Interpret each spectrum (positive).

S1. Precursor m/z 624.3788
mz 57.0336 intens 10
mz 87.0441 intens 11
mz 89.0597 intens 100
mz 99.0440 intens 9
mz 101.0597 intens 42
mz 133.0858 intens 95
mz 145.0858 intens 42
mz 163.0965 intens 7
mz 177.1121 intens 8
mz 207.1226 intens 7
C26H58NO15+; most likely C26H54O15 as [M+NH4]+. No structure assigned. Retention 732 s.

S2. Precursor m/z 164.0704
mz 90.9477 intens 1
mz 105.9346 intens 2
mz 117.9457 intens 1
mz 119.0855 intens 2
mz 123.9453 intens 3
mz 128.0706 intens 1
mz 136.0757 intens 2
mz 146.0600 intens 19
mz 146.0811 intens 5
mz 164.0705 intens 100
C9H10NO2+; most likely C9H9NO2 as [M+H]+. No structure assigned. Retention 735 s.
Candidates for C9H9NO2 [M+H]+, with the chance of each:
  CN1CC2=C(C(=O)CC=C2)C1=O: 0.09
  3-hydroxy-3-methyloxindole, CC1(O)C(=O)Nc2ccccc21: 0.09
  3-hydroxy-4-methylidene-3,3a-dihydro-1H-indol-2-one, C=C1C=CC=C2NC(=O)C(O)C12: 0.07
  something else: 0.75

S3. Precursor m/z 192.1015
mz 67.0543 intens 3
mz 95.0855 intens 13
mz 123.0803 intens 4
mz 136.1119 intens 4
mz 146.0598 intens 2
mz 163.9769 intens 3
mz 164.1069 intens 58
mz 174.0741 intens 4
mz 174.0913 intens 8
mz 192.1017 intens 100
Composition C11H14NO2+; not identified further. Retention 752 s.

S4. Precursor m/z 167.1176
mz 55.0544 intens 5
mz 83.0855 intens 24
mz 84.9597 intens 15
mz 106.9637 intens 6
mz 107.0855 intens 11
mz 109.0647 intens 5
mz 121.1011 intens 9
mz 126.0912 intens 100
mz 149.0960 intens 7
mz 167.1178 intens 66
Composition C9H15N2O+; not identified further. Retention 732 s.

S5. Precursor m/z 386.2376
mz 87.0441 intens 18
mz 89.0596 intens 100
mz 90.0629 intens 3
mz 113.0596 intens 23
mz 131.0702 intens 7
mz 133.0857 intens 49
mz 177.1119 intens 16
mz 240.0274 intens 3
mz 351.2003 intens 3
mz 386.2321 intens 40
C16H36NO9+; most likely C16H32O9 as [M+NH4]+. No structure assigned. Retention 746 s.

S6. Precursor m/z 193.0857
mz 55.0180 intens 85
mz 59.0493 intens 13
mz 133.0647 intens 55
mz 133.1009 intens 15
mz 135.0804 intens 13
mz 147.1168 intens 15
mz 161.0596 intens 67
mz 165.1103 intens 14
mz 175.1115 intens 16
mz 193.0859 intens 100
Composition C11H13O3+; not identified further. Retention 751 s.

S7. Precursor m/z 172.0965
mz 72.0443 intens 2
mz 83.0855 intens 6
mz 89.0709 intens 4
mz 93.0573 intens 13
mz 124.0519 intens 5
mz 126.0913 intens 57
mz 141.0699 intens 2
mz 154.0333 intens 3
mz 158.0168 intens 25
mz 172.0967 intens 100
Composition C8H14NO3+; not identified further. Possibly formed in the source. Retention 732 s.

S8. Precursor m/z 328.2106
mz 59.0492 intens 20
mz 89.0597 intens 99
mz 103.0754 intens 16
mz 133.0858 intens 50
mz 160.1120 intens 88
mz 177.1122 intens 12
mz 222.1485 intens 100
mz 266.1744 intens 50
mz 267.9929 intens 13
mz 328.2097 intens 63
Composition C17H30NO5+; not identified further. Likely class: Benzene and substituted derivatives. Retention 753 s.

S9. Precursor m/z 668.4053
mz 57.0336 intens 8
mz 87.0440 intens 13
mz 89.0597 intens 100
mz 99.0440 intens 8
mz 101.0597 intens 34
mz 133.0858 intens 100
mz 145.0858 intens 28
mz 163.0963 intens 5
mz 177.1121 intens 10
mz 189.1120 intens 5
C28H62NO16+; most likely C28H58O16 as [M+NH4]+. No structure assigned. Retention 751 s.

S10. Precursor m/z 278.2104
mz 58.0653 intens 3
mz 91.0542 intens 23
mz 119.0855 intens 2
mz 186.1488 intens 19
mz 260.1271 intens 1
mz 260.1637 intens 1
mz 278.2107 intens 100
C17H28NO2+; most likely C17H28NO2 as [M]+. No structure assigned. Retention 750 s.
Candidates, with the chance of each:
  C[N+](C)(CCCCCCCC(=O)O)Cc1ccccc1 as [M]+ (in silico): 0.18
  10-(benzylamino)decanoic acid, O=C(O)CCCCCCCCCNCc1ccccc1 as [M+H]+: 0.04
  something else: 0.78

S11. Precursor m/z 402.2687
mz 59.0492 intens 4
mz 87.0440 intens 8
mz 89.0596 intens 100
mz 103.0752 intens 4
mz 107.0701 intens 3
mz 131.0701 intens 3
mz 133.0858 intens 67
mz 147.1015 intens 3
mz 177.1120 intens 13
C17H40NO9+; most likely C17H36O9 as [M+NH4]+. No structure assigned. Likely class: Organooxygen compounds. Retention 745 s.
Candidates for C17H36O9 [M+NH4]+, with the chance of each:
  COCCOCCOCCOCCOCCOCCOCCOCCO: 0.23
  OCCOCCOCCOCCCOCCOCCOCCOCCO (in silico): 0.06
  OCCOCCOCCCOCCOCCOCCOCCOCCO (in silico): 0.03
  something else: 0.68

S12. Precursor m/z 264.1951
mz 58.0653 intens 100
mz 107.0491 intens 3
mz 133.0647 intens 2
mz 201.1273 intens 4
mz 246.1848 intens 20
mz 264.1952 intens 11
Putatively Desvenlafaxine (C16H25NO2, [M+H]+): CN(C)CC(c1ccc(O)cc1)C1(O)CCCCC1. Class: Organic oxygen compounds > Organooxygen compounds. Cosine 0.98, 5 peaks. Retention 735 s.

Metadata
Instrument: Q Exactive HF
Preparation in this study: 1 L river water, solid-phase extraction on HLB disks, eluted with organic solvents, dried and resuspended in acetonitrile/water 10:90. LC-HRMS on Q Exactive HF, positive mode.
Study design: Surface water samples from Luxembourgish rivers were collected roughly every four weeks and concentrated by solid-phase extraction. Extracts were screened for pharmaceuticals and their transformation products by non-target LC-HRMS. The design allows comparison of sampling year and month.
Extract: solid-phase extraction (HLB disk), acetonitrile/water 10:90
Material: river surface water
Setting: river, Luxembourg monitoring
Method: LC-HRMS Q Exactive HF, positive mode
Dataset: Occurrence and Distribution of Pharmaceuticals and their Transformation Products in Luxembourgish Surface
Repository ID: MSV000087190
